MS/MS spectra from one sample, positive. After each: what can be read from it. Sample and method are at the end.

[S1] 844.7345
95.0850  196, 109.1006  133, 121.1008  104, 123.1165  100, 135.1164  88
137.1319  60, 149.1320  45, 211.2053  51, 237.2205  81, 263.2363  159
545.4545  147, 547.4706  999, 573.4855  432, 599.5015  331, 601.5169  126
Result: [M+NH4]+ of TG 50:4, C53H94O6 (rule-based lipid annotation). Sum composition; the individual chains are not resolved. Observed at 1605 s.
Peaks: 95.0850 C7H11+; 109.1006 C8H13+; 121.1008 C9H13+; 123.1165 C9H15+; 135.1164 C10H15+; 137.1319 C10H17+; 149.1320 C11H17+; 211.2053 C14H27O+; 237.2205 C16H29O+; 263.2363 C18H31O+; 545.4545 C35H61O4+; 547.4706 C35H63O4+; 573.4855 C37H65O4+; 599.5015 C39H67O4+; 601.5169 C39H69O4+

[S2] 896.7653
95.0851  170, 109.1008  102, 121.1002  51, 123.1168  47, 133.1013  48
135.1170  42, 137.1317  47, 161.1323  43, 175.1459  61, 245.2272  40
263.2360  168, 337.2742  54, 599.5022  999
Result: Lipid: TG 54:6 (C57H98O6, [M+NH4]+). Sum composition; the individual chains are not resolved. Observed at 1611 s.
Peaks: 95.0851 C7H11+; 109.1008 C8H13+; 121.1002 C9H13+; 123.1168 C9H15+; 133.1013 C10H13+; 135.1170 C10H15+; 137.1317 C10H17+; 161.1323 C12H17+; 263.2360 C18H31O+; 337.2742 C21H37O3+; 599.5022 C39H67O4+

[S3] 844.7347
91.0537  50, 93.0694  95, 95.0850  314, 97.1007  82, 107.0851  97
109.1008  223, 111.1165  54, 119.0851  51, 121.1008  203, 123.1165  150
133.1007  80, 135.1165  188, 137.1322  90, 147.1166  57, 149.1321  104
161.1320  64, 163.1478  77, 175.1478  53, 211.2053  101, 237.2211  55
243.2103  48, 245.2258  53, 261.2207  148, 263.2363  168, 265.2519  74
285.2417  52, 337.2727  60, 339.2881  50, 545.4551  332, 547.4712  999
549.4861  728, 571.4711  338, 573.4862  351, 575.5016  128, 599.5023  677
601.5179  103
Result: [M+NH4]+ of TG 50:4, C53H94O6 (rule-based lipid annotation). Observed at 1613 s.
Peaks: 91.0537 C7H7+; 93.0694 C7H9+; 95.0850 C7H11+; 97.1007 C7H13+; 107.0851 C8H11+; 109.1008 C8H13+; 111.1165 C8H15+; 119.0851 C9H11+; 121.1008 C9H13+; 123.1165 C9H15+; 133.1007 C10H13+; 135.1165 C10H15+; 137.1322 C10H17+; 147.1166 C11H15+; 149.1321 C11H17+; 161.1320 C12H17+; 163.1478 C12H19+; 175.1478 C13H19+; 211.2053 C14H27O+; 237.2211 C16H29O+; 243.2103 C18H27+; 245.2258 C18H29+; 261.2207 C18H29O+; 263.2363 C18H31O+; 265.2519 C18H33O+; 285.2417 C17H33O3+; 337.2727 C21H37O3+; 339.2881 C21H39O3+; 545.4551 C35H61O4+; 547.4712 C35H63O4+; 549.4861 C35H65O4+; 571.4711 C37H63O4+; 573.4862 C37H65O4+; 575.5016 C37H67O4+; 599.5023 C39H67O4+; 601.5179 C39H69O4+

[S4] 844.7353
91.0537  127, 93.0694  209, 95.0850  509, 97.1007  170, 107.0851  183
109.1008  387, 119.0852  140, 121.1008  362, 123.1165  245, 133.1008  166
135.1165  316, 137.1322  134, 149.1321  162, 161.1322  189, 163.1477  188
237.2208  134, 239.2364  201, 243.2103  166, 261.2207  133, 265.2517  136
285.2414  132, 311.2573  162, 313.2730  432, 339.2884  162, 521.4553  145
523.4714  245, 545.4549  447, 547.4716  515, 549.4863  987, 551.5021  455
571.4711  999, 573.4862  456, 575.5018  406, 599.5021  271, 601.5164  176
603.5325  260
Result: Level 3: TG 50:4 | C53H94O6 | [M+NH4]+. Observed at 1623 s.
Peaks: 91.0537 C7H7+; 93.0694 C7H9+; 95.0850 C7H11+; 97.1007 C7H13+; 107.0851 C8H11+; 109.1008 C8H13+; 119.0852 C9H11+; 121.1008 C9H13+; 123.1165 C9H15+; 133.1008 C10H13+; 135.1165 C10H15+; 137.1322 C10H17+; 149.1321 C11H17+; 161.1322 C12H17+; 163.1477 C12H19+; 237.2208 C16H29O+; 239.2364 C16H31O+; 243.2103 C18H27+; 261.2207 C18H29O+; 265.2517 C18H33O+; 285.2414 C17H33O3+; 311.2573 C19H35O3+; 313.2730 C19H37O3+; 339.2884 C21H39O3+; 521.4553 C33H61O4+; 523.4714 C33H63O4+; 545.4549 C35H61O4+; 547.4716 C35H63O4+; 549.4863 C35H65O4+; 551.5021 C35H67O4+; 571.4711 C37H63O4+; 573.4862 C37H65O4+; 575.5018 C37H67O4+; 599.5021 C39H67O4+; 601.5164 C39H69O4+; 603.5325 C39H71O4+

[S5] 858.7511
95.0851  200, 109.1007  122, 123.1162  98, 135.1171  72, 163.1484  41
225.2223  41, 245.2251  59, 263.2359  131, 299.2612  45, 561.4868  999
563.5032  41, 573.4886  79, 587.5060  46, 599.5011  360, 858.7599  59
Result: Lipid: TG 51:4 (C54H96O6, [M+NH4]+). Observed at 1624 s.
Peaks: 95.0851 C7H11+; 109.1007 C8H13+; 123.1162 C9H15+; 135.1171 C10H15+; 163.1484 C12H19+; 245.2251 C18H29+; 263.2359 C18H31O+; 561.4868 C36H65O4+; 563.5032 C36H67O4+; 573.4886 C37H65O4+; 599.5011 C39H67O4+; 858.7599 C54H100NO6+ precursor

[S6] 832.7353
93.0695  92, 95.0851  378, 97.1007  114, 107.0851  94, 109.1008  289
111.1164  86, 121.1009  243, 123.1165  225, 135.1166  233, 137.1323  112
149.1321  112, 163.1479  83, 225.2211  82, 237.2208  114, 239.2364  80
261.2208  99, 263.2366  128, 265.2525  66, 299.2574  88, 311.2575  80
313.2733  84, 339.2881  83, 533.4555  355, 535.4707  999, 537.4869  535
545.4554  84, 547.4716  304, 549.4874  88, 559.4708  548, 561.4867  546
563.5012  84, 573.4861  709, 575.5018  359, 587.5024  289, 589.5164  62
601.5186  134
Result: triacylglycerol; TG 49:3; C52H94O6; [M+NH4]+. Observed at 1625 s.
Peaks: 93.0695 C7H9+; 95.0851 C7H11+; 97.1007 C7H13+; 107.0851 C8H11+; 109.1008 C8H13+; 111.1164 C8H15+; 121.1009 C9H13+; 123.1165 C9H15+; 135.1166 C10H15+; 137.1323 C10H17+; 149.1321 C11H17+; 163.1479 C12H19+; 225.2211 C15H29O+; 237.2208 C16H29O+; 239.2364 C16H31O+; 261.2208 C18H29O+; 263.2366 C18H31O+; 265.2525 C18H33O+; 299.2574 C18H35O3+; 311.2575 C19H35O3+; 313.2733 C19H37O3+; 339.2881 C21H39O3+; 533.4555 C34H61O4+; 535.4707 C34H63O4+; 537.4869 C34H65O4+; 545.4554 C35H61O4+; 547.4716 C35H63O4+; 549.4874 C35H65O4+; 559.4708 C36H63O4+; 561.4867 C36H65O4+; 563.5012 C36H67O4+; 573.4861 C37H65O4+; 575.5018 C37H67O4+; 587.5024 C38H67O4+; 589.5164 C38H69O4+; 601.5186 C39H69O4+

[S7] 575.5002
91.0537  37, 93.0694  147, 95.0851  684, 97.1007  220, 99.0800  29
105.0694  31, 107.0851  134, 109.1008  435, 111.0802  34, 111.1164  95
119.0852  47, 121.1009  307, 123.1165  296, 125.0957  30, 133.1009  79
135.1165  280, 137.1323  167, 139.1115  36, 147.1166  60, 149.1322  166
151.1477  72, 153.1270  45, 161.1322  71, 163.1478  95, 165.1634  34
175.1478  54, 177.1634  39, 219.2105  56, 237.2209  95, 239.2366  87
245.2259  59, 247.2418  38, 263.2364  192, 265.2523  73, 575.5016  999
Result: Ion C37H67O4+, likely [M+H-H2O]+ of C37H68O5; structure open. Class: Glycerolipids. Observed at 1637 s.
Peaks: 91.0537 C7H7+; 93.0694 C7H9+; 95.0851 C7H11+; 97.1007 C7H13+; 99.0800 C6H11O+; 105.0694 C8H9+; 107.0851 C8H11+; 109.1008 C8H13+; 111.0802 C7H11O+; 111.1164 C8H15+; 119.0852 C9H11+; 121.1009 C9H13+; 123.1165 C9H15+; 125.0957 C8H13O+; 133.1009 C10H13+; 135.1165 C10H15+; 137.1323 C10H17+; 139.1115 C9H15O+; 147.1166 C11H15+; 149.1322 C11H17+; 151.1477 C11H19+; 153.1270 C10H17O+; 161.1322 C12H17+; 163.1478 C12H19+; 165.1634 C12H21+; 175.1478 C13H19+; 177.1634 C13H21+; 219.2105 C16H27+; 237.2209 C16H29O+; 239.2366 C16H31O+; 245.2259 C18H29+; 247.2418 C18H31+; 263.2364 C18H31O+; 265.2523 C18H33O+; 575.5016 C37H67O4+ precursor

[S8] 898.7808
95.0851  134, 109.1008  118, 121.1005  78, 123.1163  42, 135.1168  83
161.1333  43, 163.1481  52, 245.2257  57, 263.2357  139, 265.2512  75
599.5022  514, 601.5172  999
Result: Level 3: TG 54:5 | C57H100O6 | [M+NH4]+. Sum composition; the individual chains are not resolved. Observed at 1639 s.
Peaks: 95.0851 C7H11+; 109.1008 C8H13+; 121.1005 C9H13+; 123.1163 C9H15+; 135.1168 C10H15+; 163.1481 C12H19+; 245.2257 C18H29+; 263.2357 C18H31O+; 265.2512 C18H33O+; 599.5022 C39H67O4+; 601.5172 C39H69O4+

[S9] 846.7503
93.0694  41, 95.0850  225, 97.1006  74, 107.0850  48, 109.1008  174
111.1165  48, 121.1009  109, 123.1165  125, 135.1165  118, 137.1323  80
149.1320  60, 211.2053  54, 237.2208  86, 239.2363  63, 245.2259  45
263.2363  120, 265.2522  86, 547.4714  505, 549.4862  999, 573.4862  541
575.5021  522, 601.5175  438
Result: Level 3: TG 50:3 | C53H96O6 | [M+NH4]+. Observed at 1640 s.
Peaks: 93.0694 C7H9+; 95.0850 C7H11+; 97.1006 C7H13+; 107.0850 C8H11+; 109.1008 C8H13+; 111.1165 C8H15+; 121.1009 C9H13+; 123.1165 C9H15+; 135.1165 C10H15+; 137.1323 C10H17+; 149.1320 C11H17+; 211.2053 C14H27O+; 237.2208 C16H29O+; 239.2363 C16H31O+; 245.2259 C18H29+; 263.2363 C18H31O+; 265.2522 C18H33O+; 547.4714 C35H63O4+; 549.4862 C35H65O4+; 573.4862 C37H65O4+; 575.5021 C37H67O4+; 601.5175 C39H69O4+

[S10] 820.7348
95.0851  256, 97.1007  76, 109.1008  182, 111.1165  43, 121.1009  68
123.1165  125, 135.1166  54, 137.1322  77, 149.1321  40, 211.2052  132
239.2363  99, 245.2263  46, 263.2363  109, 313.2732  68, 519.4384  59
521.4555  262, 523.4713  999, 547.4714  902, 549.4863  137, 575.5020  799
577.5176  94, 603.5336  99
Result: [M+NH4]+ of TG 48:2, C51H94O6 (rule-based lipid annotation). Observed at 1640 s.
Peaks: 95.0851 C7H11+; 97.1007 C7H13+; 109.1008 C8H13+; 111.1165 C8H15+; 121.1009 C9H13+; 123.1165 C9H15+; 135.1166 C10H15+; 137.1322 C10H17+; 149.1321 C11H17+; 211.2052 C14H27O+; 239.2363 C16H31O+; 245.2263 C18H29+; 263.2363 C18H31O+; 313.2732 C19H37O3+; 519.4384 C33H59O4+; 521.4555 C33H61O4+; 523.4713 C33H63O4+; 547.4714 C35H63O4+; 549.4863 C35H65O4+; 575.5020 C37H67O4+; 577.5176 C37H69O4+; 603.5336 C39H71O4+

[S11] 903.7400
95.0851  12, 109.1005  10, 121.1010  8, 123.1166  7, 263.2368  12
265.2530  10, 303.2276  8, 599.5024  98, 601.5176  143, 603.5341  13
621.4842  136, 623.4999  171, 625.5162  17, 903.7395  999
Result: Ion C57H100NaO6+, likely [M+Na]+ of C57H100O6; structure open. Class: Glycerolipids. Observed at 1642 s.
Peaks: 95.0851 C7H11+; 109.1005 C8H13+; 121.1010 C9H13+; 123.1166 C9H15+; 263.2368 C18H31O+; 265.2530 C18H33O+; 303.2276 C18H32NaO2+; 599.5024 C39H67O4+; 601.5176 C39H69O4+; 603.5341 C39H71O4+; 903.7395 C57H100NaO6+ precursor

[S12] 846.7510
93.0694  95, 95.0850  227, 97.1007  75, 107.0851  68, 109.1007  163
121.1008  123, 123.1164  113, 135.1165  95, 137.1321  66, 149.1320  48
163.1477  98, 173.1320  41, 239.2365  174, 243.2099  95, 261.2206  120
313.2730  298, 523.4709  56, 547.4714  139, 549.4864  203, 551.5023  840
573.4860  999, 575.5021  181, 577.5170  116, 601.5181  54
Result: Level 3: TG 50:3 | C53H96O6 | [M+NH4]+. Observed at 1651 s.
Peaks: 93.0694 C7H9+; 95.0850 C7H11+; 97.1007 C7H13+; 107.0851 C8H11+; 109.1007 C8H13+; 121.1008 C9H13+; 123.1164 C9H15+; 135.1165 C10H15+; 137.1321 C10H17+; 149.1320 C11H17+; 163.1477 C12H19+; 173.1320 C13H17+; 239.2365 C16H31O+; 243.2099 C18H27+; 261.2206 C18H29O+; 313.2730 C19H37O3+; 523.4709 C33H63O4+; 547.4714 C35H63O4+; 549.4864 C35H65O4+; 551.5023 C35H67O4+; 573.4860 C37H65O4+; 575.5021 C37H67O4+; 577.5170 C37H69O4+; 601.5181 C39H69O4+

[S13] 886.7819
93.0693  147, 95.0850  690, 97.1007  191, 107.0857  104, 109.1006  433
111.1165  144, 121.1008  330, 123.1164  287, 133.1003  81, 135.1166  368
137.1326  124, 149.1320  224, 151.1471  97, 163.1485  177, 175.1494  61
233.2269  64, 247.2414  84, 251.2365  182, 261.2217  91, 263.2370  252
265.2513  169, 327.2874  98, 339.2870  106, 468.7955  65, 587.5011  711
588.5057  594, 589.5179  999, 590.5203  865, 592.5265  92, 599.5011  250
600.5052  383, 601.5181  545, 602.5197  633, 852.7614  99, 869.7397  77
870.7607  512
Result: [M+NH4]+ of TG 53:4, C56H100O6 (rule-based lipid annotation). Observed at 1651 s.
Peaks: 93.0693 C7H9+; 95.0850 C7H11+; 97.1007 C7H13+; 107.0857 C8H11+; 109.1006 C8H13+; 111.1165 C8H15+; 121.1008 C9H13+; 123.1164 C9H15+; 133.1003 C10H13+; 135.1166 C10H15+; 137.1326 C10H17+; 149.1320 C11H17+; 151.1471 C11H19+; 163.1485 C12H19+; 247.2414 C18H31+; 251.2365 C17H31O+; 261.2217 C18H29O+; 263.2370 C18H31O+; 265.2513 C18H33O+; 327.2874 C20H39O3+; 339.2870 C21H39O3+; 587.5011 C38H67O4+; 589.5179 C38H69O4+; 599.5011 C39H67O4+; 601.5181 C39H69O4+

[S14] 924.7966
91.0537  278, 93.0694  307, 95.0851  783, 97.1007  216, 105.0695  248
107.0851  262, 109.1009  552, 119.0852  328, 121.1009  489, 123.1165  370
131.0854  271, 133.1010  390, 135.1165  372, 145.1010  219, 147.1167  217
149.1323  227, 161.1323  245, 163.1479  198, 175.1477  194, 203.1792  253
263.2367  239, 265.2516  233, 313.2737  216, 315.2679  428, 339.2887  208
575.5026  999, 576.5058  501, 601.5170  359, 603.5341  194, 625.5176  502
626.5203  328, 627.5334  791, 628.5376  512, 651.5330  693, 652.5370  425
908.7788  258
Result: triacylglycerol; TG 56:6; C59H102O6; [M+NH4]+. Observed at 1652 s.
Peaks: 91.0537 C7H7+; 93.0694 C7H9+; 95.0851 C7H11+; 97.1007 C7H13+; 105.0695 C8H9+; 107.0851 C8H11+; 109.1009 C8H13+; 119.0852 C9H11+; 121.1009 C9H13+; 123.1165 C9H15+; 131.0854 C10H11+; 133.1010 C10H13+; 135.1165 C10H15+; 145.1010 C11H13+; 147.1167 C11H15+; 149.1323 C11H17+; 161.1323 C12H17+; 163.1479 C12H19+; 175.1477 C13H19+; 203.1792 C15H23+; 263.2367 C18H31O+; 265.2516 C18H33O+; 313.2737 C19H37O3+; 315.2679 C22H35O+; 339.2887 C21H39O3+; 575.5026 C37H67O4+; 601.5170 C39H69O4+; 603.5341 C39H71O4+; 625.5176 C41H69O4+; 627.5334 C41H71O4+; 651.5330 C43H71O4+; 908.7788 C59H104O6+•

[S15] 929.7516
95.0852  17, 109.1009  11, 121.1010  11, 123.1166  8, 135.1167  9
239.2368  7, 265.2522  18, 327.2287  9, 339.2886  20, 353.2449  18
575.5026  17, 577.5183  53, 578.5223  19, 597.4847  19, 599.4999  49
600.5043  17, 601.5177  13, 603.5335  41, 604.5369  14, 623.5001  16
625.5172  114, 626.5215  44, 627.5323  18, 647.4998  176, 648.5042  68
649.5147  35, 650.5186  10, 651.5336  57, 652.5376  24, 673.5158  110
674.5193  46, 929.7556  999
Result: Ion C59H102NaO6+, likely [M+Na]+ of C59H102O6; structure open. Class: Glycerolipids. Observed at 1656 s.
Peaks: 95.0852 C7H11+; 109.1009 C8H13+; 121.1010 C9H13+; 123.1166 C9H15+; 135.1167 C10H15+; 239.2368 C16H31O+; 265.2522 C18H33O+; 327.2287 C20H32NaO2+; 339.2886 C21H39O3+; 353.2449 C22H34NaO2+; 575.5026 C37H67O4+; 577.5183 C37H69O4+; 601.5177 C39H69O4+; 603.5335 C39H71O4+; 651.5336 C43H71O4+; 673.5158 C43H70NaO4+; 929.7556 C59H102NaO6+ precursor

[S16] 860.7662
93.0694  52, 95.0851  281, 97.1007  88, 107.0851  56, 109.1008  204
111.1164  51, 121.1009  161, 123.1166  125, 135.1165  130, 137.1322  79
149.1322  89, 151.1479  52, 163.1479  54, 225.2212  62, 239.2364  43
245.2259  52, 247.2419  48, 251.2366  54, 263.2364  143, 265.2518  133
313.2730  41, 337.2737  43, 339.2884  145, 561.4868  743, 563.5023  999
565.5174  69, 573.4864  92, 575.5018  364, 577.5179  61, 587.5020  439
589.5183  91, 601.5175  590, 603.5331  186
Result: Level 3: TG 51:3 | C54H98O6 | [M+NH4]+. Observed at 1656 s.
Peaks: 93.0694 C7H9+; 95.0851 C7H11+; 97.1007 C7H13+; 107.0851 C8H11+; 109.1008 C8H13+; 111.1164 C8H15+; 121.1009 C9H13+; 123.1166 C9H15+; 135.1165 C10H15+; 137.1322 C10H17+; 149.1322 C11H17+; 151.1479 C11H19+; 163.1479 C12H19+; 225.2212 C15H29O+; 239.2364 C16H31O+; 245.2259 C18H29+; 247.2419 C18H31+; 251.2366 C17H31O+; 263.2364 C18H31O+; 265.2518 C18H33O+; 313.2730 C19H37O3+; 337.2737 C21H37O3+; 339.2884 C21H39O3+; 561.4868 C36H65O4+; 563.5023 C36H67O4+; 565.5174 C36H69O4+; 573.4864 C37H65O4+; 575.5018 C37H67O4+; 577.5179 C37H69O4+; 587.5020 C38H67O4+; 589.5183 C38H69O4+; 601.5175 C39H69O4+; 603.5331 C39H71O4+

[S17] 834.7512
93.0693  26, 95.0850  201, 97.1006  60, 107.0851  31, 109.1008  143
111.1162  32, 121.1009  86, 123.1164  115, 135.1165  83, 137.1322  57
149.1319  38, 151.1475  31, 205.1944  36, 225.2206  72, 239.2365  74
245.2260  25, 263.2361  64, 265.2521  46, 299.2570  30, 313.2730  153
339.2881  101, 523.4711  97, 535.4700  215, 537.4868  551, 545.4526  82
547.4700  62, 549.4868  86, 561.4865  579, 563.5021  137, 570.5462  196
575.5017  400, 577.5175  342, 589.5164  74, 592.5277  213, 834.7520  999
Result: Ion formula C52H100NO6+; adduct and structure open. Class: Glycerolipids. Observed at 1657 s.
Peaks: 93.0693 C7H9+; 95.0850 C7H11+; 97.1006 C7H13+; 107.0851 C8H11+; 109.1008 C8H13+; 111.1162 C8H15+; 121.1009 C9H13+; 123.1164 C9H15+; 135.1165 C10H15+; 137.1322 C10H17+; 149.1319 C11H17+; 151.1475 C11H19+; 205.1944 C15H25+; 225.2206 C15H29O+; 239.2365 C16H31O+; 245.2260 C18H29+; 263.2361 C18H31O+; 265.2521 C18H33O+; 299.2570 C18H35O3+; 313.2730 C19H37O3+; 339.2881 C21H39O3+; 523.4711 C33H63O4+; 535.4700 C34H63O4+; 537.4868 C34H65O4+; 547.4700 C35H63O4+; 549.4868 C35H65O4+; 561.4865 C36H65O4+; 563.5021 C36H67O4+; 570.5462 C35H72NO4+; 575.5017 C37H67O4+; 577.5175 C37H69O4+; 589.5164 C38H69O4+; 592.5277 C37H70NO4+; 834.7520 C52H100NO6+ precursor

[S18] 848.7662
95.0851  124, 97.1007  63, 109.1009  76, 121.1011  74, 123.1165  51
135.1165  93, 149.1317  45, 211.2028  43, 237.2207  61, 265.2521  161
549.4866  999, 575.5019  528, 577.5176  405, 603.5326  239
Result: [M+NH4]+ of TG 50:2, C53H98O6 (rule-based lipid annotation). Only the total of carbons and double bonds is known. Observed at 1660 s.
Peaks: 95.0851 C7H11+; 97.1007 C7H13+; 109.1009 C8H13+; 121.1011 C9H13+; 123.1165 C9H15+; 135.1165 C10H15+; 149.1317 C11H17+; 237.2207 C16H29O+; 265.2521 C18H33O+; 549.4866 C35H65O4+; 575.5019 C37H67O4+; 577.5176 C37H69O4+; 603.5326 C39H71O4+

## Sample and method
Acquired on: LTQ Velos ETD
Preparation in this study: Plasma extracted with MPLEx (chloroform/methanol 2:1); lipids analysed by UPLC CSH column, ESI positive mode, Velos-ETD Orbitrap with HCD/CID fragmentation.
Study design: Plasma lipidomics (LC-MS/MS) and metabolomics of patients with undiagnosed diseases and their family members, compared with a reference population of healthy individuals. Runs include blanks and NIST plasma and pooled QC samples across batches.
Run type: pooled QC
Method: LC-MS/MS lipidomics, positive mode
Data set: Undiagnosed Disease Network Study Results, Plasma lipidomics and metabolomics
